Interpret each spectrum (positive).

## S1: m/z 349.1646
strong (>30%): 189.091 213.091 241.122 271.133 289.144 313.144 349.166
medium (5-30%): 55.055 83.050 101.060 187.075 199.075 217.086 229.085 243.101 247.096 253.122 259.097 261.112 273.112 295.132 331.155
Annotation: Ion C19H25O6+; neutral C19H24O6, RDBE 8; structure open. Collision energy 27.5.
Annotated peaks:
  349.166 C19H25O6+ (precursor)
  331.155 C19H23O5+
  313.144 C19H21O4+
  289.144 C17H21O4+
  273.112 C16H17O4+
  271.133 C17H19O3+
  261.112 C15H17O4+
  259.097 C15H15O4+
  253.122 C17H17O2+
  247.096 C14H15O4+
  241.122 C16H17O2+
  217.086 C13H13O3+
  213.091 C14H13O2+
  199.075 C13H11O2+
  189.091 C12H13O2+
  187.075 C12H11O2+
  101.060 C5H9O2+
  83.050 C5H7O+
  55.055 C4H7+

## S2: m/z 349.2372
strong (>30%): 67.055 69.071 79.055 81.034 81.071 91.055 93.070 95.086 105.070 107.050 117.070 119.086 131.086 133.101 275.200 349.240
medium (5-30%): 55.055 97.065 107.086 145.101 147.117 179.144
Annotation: The ion is C21H33O4+. Collision energy 27.5.
Structure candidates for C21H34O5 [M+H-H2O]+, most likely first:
  CCC=CCC1C(=O)C=CC1CCCCCCCC(=O)OCC(O)CO 0.38
  none of these 0.62
Annotated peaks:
  349.240 C21H33O4+ (precursor)
  275.200 C18H27O2+
  179.144 C12H19O+
  147.117 C11H15+
  145.101 C11H13+
  133.101 C10H13+
  131.086 C10H11+
  119.086 C9H11+
  117.070 C9H9+
  107.086 C8H11+
  107.050 C7H7O+
  105.070 C8H9+
  97.065 C6H9O+
  95.086 C7H11+
  93.070 C7H9+
  91.055 C7H7+
  81.071 C6H9+
  81.034 C5H5O+
  79.055 C6H7+
  69.071 C5H9+
  67.055 C5H7+
  55.055 C4H7+

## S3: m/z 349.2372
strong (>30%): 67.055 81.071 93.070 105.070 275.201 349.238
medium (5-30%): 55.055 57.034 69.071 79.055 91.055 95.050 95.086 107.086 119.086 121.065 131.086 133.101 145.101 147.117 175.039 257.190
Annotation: The ion is C21H33O4+. Collision energy 27.5.
Structure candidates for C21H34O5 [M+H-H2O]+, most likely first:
  CCC=CCC1C(=O)C=CC1CCCCCCCC(=O)OCC(O)CO 0.38
  none of these 0.62
Annotated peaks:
  349.238 C21H33O4+ (precursor)
  275.201 C18H27O2+
  257.190 C18H25O+
  175.039 C10H7O3+
  147.117 C11H15+
  145.101 C11H13+
  133.101 C10H13+
  131.086 C10H11+
  121.065 C8H9O+
  119.086 C9H11+
  107.086 C8H11+
  105.070 C8H9+
  95.086 C7H11+
  95.050 C6H7O+
  93.070 C7H9+
  91.055 C7H7+
  81.071 C6H9+
  79.055 C6H7+
  69.071 C5H9+
  67.055 C5H7+
  57.034 C3H5O+
  55.055 C4H7+

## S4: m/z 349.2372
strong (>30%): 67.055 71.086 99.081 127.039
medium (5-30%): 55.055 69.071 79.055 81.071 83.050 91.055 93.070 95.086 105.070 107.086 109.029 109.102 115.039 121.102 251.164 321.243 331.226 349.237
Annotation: The ion is C21H33O4+. Collision energy 27.5.
Annotated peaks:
  349.237 C21H33O4+ (precursor)
  331.226 C21H31O3+
  321.243 C20H33O3+
  251.164 C15H23O3+
  127.039 C6H7O3+
  121.102 C9H13+
  115.039 C5H7O3+
  109.102 C8H13+
  109.029 C6H5O2+
  107.086 C8H11+
  105.070 C8H9+
  99.081 C6H11O+
  95.086 C7H11+
  93.070 C7H9+
  91.055 C7H7+
  83.050 C5H7O+
  81.071 C6H9+
  79.055 C6H7+
  71.086 C5H11+
  69.071 C5H9+
  67.055 C5H7+
  55.055 C4H7+

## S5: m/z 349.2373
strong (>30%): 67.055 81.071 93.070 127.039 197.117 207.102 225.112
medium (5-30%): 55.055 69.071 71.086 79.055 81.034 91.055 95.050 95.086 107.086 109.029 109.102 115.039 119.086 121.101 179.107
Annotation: The ion is C21H33O4+. Collision energy 27.5.
Annotated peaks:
  225.112 C12H17O4+
  207.102 C12H15O3+
  197.117 C11H17O3+
  179.107 C11H15O2+
  127.039 C6H7O3+
  121.101 C9H13+
  119.086 C9H11+
  115.039 C5H7O3+
  109.102 C8H13+
  109.029 C6H5O2+
  107.086 C8H11+
  95.086 C7H11+
  95.050 C6H7O+
  93.070 C7H9+
  91.055 C7H7+
  81.071 C6H9+
  81.034 C5H5O+
  79.055 C6H7+
  71.086 C5H11+
  69.071 C5H9+
  67.055 C5H7+
  55.055 C4H7+

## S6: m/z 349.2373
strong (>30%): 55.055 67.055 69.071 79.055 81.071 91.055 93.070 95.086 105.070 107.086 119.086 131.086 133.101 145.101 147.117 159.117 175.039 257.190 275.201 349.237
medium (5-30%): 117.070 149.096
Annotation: The ion is C21H33O4+. Collision energy 27.5.
Structure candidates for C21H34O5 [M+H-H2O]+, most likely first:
  CCC=CCC1C(=O)C=CC1CCCCCCCC(=O)OCC(O)CO 0.38
  none of these 0.62
Annotated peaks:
  349.237 C21H33O4+ (precursor)
  275.201 C18H27O2+
  257.190 C18H25O+
  175.039 C10H7O3+
  159.117 C12H15+
  149.096 C10H13O+
  147.117 C11H15+
  145.101 C11H13+
  133.101 C10H13+
  131.086 C10H11+
  119.086 C9H11+
  117.070 C9H9+
  107.086 C8H11+
  105.070 C8H9+
  95.086 C7H11+
  93.070 C7H9+
  91.055 C7H7+
  81.071 C6H9+
  79.055 C6H7+
  69.071 C5H9+
  67.055 C5H7+
  55.055 C4H7+

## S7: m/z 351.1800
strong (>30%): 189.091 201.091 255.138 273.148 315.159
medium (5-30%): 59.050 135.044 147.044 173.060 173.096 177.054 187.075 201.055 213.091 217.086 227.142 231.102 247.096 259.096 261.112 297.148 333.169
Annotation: Likely formula C19H26O6 ([M+H]+, ion C19H27O6+). Collision energy 27.5.
Annotated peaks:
  333.169 C19H25O5+
  315.159 C19H23O4+
  273.148 C17H21O3+
  261.112 C15H17O4+
  255.138 C17H19O2+
  247.096 C14H15O4+
  231.102 C14H15O3+
  217.086 C13H13O3+
  201.091 C13H13O2+
  189.091 C12H13O2+
  187.075 C12H11O2+
  177.054 C10H9O3+
  173.096 C12H13O+
  173.060 C11H9O2+
  147.044 C9H7O2+
  135.044 C8H7O2+
  59.050 C3H7O+

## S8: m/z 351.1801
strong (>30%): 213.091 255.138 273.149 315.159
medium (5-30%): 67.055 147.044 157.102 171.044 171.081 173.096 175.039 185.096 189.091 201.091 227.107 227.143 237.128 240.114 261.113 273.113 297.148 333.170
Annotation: Likely formula C19H26O6 ([M+H]+, ion C19H27O6+). Collision energy 27.5.
Annotated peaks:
  333.170 C19H25O5+
  315.159 C19H23O4+
  297.148 C19H21O3+
  273.149 C17H21O3+
  273.113 C16H17O4+
  261.113 C15H17O4+
  255.138 C17H19O2+
  237.128 C17H17O+
  227.143 C16H19O+
  201.091 C13H13O2+
  189.091 C12H13O2+
  185.096 C13H13O+
  175.039 C10H7O3+
  173.096 C12H13O+
  171.081 C12H11O+
  171.044 C11H7O2+
  157.102 C12H13+
  147.044 C9H7O2+
  67.055 C5H7+

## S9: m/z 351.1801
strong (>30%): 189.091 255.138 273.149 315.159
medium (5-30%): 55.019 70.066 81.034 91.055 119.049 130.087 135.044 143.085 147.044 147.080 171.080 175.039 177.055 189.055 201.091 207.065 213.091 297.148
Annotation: Best formula C19H26O6 as [M+H]+; not identified further. Collision energy 27.5.
Annotated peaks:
  315.159 C19H23O4+
  297.148 C19H21O3+
  273.149 C17H21O3+
  255.138 C17H19O2+
  207.065 C11H11O4+
  201.091 C13H13O2+
  189.091 C12H13O2+
  189.055 C11H9O3+
  177.055 C10H9O3+
  175.039 C10H7O3+
  171.080 C12H11O+
  147.080 C10H11O+
  147.044 C9H7O2+
  143.085 C11H11+
  135.044 C8H7O2+
  119.049 C8H7O+
  91.055 C7H7+
  81.034 C5H5O+
  55.019 C3H3O+

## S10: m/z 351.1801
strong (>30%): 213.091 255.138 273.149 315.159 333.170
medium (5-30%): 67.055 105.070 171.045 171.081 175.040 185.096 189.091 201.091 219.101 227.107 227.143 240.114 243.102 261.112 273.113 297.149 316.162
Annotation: Likely formula C19H26O6 ([M+H]+, ion C19H27O6+). Collision energy 27.5.
Annotated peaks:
  333.170 C19H25O5+
  315.159 C19H23O4+
  297.149 C19H21O3+
  273.149 C17H21O3+
  273.113 C16H17O4+
  261.112 C15H17O4+
  255.138 C17H19O2+
  227.143 C16H19O+
  219.101 C13H15O3+
  201.091 C13H13O2+
  189.091 C12H13O2+
  185.096 C13H13O+
  175.040 C10H7O3+
  171.081 C12H11O+
  171.045 C11H7O2+
  105.070 C8H9+
  67.055 C5H7+

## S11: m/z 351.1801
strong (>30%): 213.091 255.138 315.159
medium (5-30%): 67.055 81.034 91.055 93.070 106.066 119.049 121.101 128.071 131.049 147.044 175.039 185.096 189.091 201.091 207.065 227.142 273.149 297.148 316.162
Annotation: Likely formula C19H26O6 ([M+H]+, ion C19H27O6+). Collision energy 27.5.
Annotated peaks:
  315.159 C19H23O4+
  297.148 C19H21O3+
  273.149 C17H21O3+
  255.138 C17H19O2+
  207.065 C11H11O4+
  201.091 C13H13O2+
  189.091 C12H13O2+
  185.096 C13H13O+
  175.039 C10H7O3+
  147.044 C9H7O2+
  131.049 C9H7O+
  121.101 C9H13+
  119.049 C8H7O+
  93.070 C7H9+
  91.055 C7H7+
  81.034 C5H5O+
  67.055 C5H7+

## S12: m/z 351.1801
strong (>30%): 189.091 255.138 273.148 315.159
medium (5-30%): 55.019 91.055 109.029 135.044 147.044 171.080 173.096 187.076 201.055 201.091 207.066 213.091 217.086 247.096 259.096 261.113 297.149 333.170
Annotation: Likely formula C19H26O6 ([M+H]+, ion C19H27O6+). Collision energy 27.5.
Annotated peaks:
  333.170 C19H25O5+
  315.159 C19H23O4+
  297.149 C19H21O3+
  273.148 C17H21O3+
  261.113 C15H17O4+
  255.138 C17H19O2+
  247.096 C14H15O4+
  217.086 C13H13O3+
  207.066 C11H11O4+
  201.091 C13H13O2+
  189.091 C12H13O2+
  187.076 C12H11O2+
  173.096 C12H13O+
  171.080 C12H11O+
  147.044 C9H7O2+
  135.044 C8H7O2+
  109.029 C6H5O2+
  91.055 C7H7+
  55.019 C3H3O+

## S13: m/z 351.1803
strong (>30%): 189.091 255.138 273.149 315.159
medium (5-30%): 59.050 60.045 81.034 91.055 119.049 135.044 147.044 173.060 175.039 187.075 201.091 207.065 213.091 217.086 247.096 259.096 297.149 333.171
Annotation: Likely formula C19H26O6 ([M+H]+, ion C19H27O6+). Collision energy 27.5.
Annotated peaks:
  333.171 C19H25O5+
  315.159 C19H23O4+
  297.149 C19H21O3+
  273.149 C17H21O3+
  255.138 C17H19O2+
  247.096 C14H15O4+
  217.086 C13H13O3+
  207.065 C11H11O4+
  201.091 C13H13O2+
  189.091 C12H13O2+
  187.075 C12H11O2+
  175.039 C10H7O3+
  173.060 C11H9O2+
  147.044 C9H7O2+
  135.044 C8H7O2+
  119.049 C8H7O+
  91.055 C7H7+
  81.034 C5H5O+
  59.050 C3H7O+

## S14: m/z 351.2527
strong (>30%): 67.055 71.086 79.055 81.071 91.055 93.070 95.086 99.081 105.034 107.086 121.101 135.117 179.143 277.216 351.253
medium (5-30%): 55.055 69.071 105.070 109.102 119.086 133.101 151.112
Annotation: The ion is C21H35O4+. Collision energy 27.5.
Annotated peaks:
  351.253 C21H35O4+ (precursor)
  277.216 C18H29O2+
  179.143 C12H19O+
  151.112 C10H15O+
  135.117 C10H15+
  133.101 C10H13+
  121.101 C9H13+
  119.086 C9H11+
  109.102 C8H13+
  107.086 C8H11+
  105.070 C8H9+
  105.034 C7H5O+
  99.081 C6H11O+
  95.086 C7H11+
  93.070 C7H9+
  91.055 C7H7+
  81.071 C6H9+
  79.055 C6H7+
  71.086 C5H11+
  69.071 C5H9+
  67.055 C5H7+
  55.055 C4H7+

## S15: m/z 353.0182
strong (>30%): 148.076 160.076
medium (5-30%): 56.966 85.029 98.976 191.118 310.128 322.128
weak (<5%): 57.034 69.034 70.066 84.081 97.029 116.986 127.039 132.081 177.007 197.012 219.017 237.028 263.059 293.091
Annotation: Unassigned. Collision energy 27.5.

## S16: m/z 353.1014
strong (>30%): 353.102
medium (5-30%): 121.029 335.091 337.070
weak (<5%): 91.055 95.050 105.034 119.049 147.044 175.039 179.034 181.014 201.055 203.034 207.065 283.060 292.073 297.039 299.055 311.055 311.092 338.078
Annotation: Likely formula C20H16O6 ([M+H]+, ion C20H17O6+). Likely class: Flavonoids. Collision energy 27.5.
Structure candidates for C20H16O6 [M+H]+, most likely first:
  citrusinol, CC1(C)C=Cc2c(cc(O)c3c(=O)c(O)c(-c4ccc(O)cc4)oc23)O1 0.13
  none of these 0.87
Annotated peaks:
  353.102 C20H17O6+ (precursor)
  337.070 C19H13O6+
  335.091 C20H15O5+
  311.092 C18H15O5+
  311.055 C17H11O6+
  299.055 C16H11O6+
  297.039 C16H9O6+
  292.073 C18H12O4+•
  283.060 C16H11O5+
  207.065 C11H11O4+
  203.034 C11H7O4+
  201.055 C12H9O3+
  181.014 C8H5O5+
  179.034 C9H7O4+
  175.039 C10H7O3+
  147.044 C9H7O2+
  121.029 C7H5O2+
  119.049 C8H7O+
  105.034 C7H5O+
  95.050 C6H7O+
  91.055 C7H7+

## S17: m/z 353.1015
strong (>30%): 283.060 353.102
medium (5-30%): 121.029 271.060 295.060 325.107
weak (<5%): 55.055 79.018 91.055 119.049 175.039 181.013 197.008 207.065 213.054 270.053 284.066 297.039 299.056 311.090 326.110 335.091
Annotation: Likely formula C20H16O6 ([M+H]+, ion C20H17O6+). Collision energy 27.5.
Annotated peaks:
  353.102 C20H17O6+ (precursor)
  335.091 C20H15O5+
  325.107 C19H17O5+
  297.039 C16H9O6+
  295.060 C17H11O5+
  283.060 C16H11O5+
  271.060 C15H11O5+
  213.054 C13H9O3+
  207.065 C11H11O4+
  197.008 C8H5O6+
  181.013 C8H5O5+
  175.039 C10H7O3+
  121.029 C7H5O2+
  119.049 C8H7O+
  79.018 C5H3O+

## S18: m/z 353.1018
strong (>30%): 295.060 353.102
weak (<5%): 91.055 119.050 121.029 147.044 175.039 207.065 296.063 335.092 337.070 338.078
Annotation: The ion is C20H17O6+. Collision energy 27.5.
Annotated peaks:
  353.102 C20H17O6+ (precursor)
  337.070 C19H13O6+
  335.092 C20H15O5+
  295.060 C17H11O5+
  207.065 C11H11O4+
  121.029 C7H5O2+

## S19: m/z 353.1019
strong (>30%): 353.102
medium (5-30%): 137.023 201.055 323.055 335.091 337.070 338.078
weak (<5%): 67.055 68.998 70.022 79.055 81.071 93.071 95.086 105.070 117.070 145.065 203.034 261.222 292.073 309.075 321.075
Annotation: The ion is C20H17O6+. Collision energy 27.5.
Annotated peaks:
  353.102 C20H17O6+ (precursor)
  338.078 C19H14O6+•
  337.070 C19H13O6+
  335.091 C20H15O5+
  323.055 C18H11O6+
  321.075 C19H13O5+
  203.034 C11H7O4+
  201.055 C12H9O3+
  145.065 C10H9O+
  137.023 C7H5O3+
  117.070 C9H9+
  105.070 C8H9+
  93.071 C7H9+
  81.071 C6H9+
  79.055 C6H7+
  68.998 C3HO2+
  67.055 C5H7+

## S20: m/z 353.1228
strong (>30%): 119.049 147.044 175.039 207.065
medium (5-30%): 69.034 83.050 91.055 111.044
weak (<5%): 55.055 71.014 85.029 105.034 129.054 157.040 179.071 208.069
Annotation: The ion is C17H21O8+. Likely class: Cinnamic acids and derivatives. Collision energy 27.5.
Annotated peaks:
  207.065 C11H11O4+
  175.039 C10H7O3+
  147.044 C9H7O2+
  119.049 C8H7O+
  111.044 C6H7O2+
  91.055 C7H7+
  83.050 C5H7O+
  69.034 C4H5O+

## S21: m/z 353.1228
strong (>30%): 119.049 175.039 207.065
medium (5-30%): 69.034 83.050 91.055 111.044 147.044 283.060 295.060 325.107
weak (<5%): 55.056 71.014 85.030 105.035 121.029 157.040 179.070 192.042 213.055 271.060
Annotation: The ion is C17H21O8+. Likely class: Cinnamic acids and derivatives. Collision energy 27.5.
Annotated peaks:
  283.060 C16H11O5+
  207.065 C11H11O4+
  175.039 C10H7O3+
  147.044 C9H7O2+
  119.049 C8H7O+
  111.044 C6H7O2+
  91.055 C7H7+
  83.050 C5H7O+
  69.034 C4H5O+

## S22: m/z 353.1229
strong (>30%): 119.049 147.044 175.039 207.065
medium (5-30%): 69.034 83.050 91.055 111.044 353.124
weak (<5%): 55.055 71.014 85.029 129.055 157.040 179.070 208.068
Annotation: The ion is C17H21O8+. Collision energy 27.5.
Annotated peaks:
  353.124 C17H21O8+ (precursor)
  207.065 C11H11O4+
  175.039 C10H7O3+
  147.044 C9H7O2+
  119.049 C8H7O+
  111.044 C6H7O2+
  91.055 C7H7+
  83.050 C5H7O+
  69.034 C4H5O+

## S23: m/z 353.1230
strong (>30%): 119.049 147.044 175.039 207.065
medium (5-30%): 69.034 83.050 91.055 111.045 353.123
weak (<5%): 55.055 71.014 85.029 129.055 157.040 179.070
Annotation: The ion is C17H21O8+. Likely class: Cinnamic acids and derivatives. Collision energy 27.5.
Annotated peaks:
  353.123 C17H21O8+ (precursor)
  207.065 C11H11O4+
  175.039 C10H7O3+
  147.044 C9H7O2+
  119.049 C8H7O+
  111.045 C6H7O2+
  91.055 C7H7+
  83.050 C5H7O+
  69.034 C4H5O+

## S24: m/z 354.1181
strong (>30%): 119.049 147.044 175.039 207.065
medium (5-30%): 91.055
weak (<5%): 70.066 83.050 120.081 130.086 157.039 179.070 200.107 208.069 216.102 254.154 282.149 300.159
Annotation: The ion is C16H20NO8+. Collision energy 27.5.
Annotated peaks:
  207.065 C11H11O4+
  175.039 C10H7O3+
  147.044 C9H7O2+
  119.049 C8H7O+
  91.055 C7H7+

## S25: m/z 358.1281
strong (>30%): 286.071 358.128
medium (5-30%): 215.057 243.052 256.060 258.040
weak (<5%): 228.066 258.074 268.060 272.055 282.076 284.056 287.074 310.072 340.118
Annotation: Likely formula C19H19NO6 ([M+H]+, ion C19H20NO6+). Likely class: Quinolines and derivatives. Collision energy 27.5.
Annotated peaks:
  358.128 C19H20NO6+ (precursor)
  340.118 C19H18NO5+
  286.071 C15H12NO5+
  284.056 C15H10NO5+
  282.076 C16H12NO4+
  258.040 C13H8NO5+
  256.060 C14H10NO4+
  243.052 C13H9NO4+•
  215.057 C12H9NO3+•

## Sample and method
Species named by the depositors: Citrus trifoliata
Acquired on: Q Exactive
Study: Reference metabolome of Citrus trifoliata, several tissues, redundant spectra removed
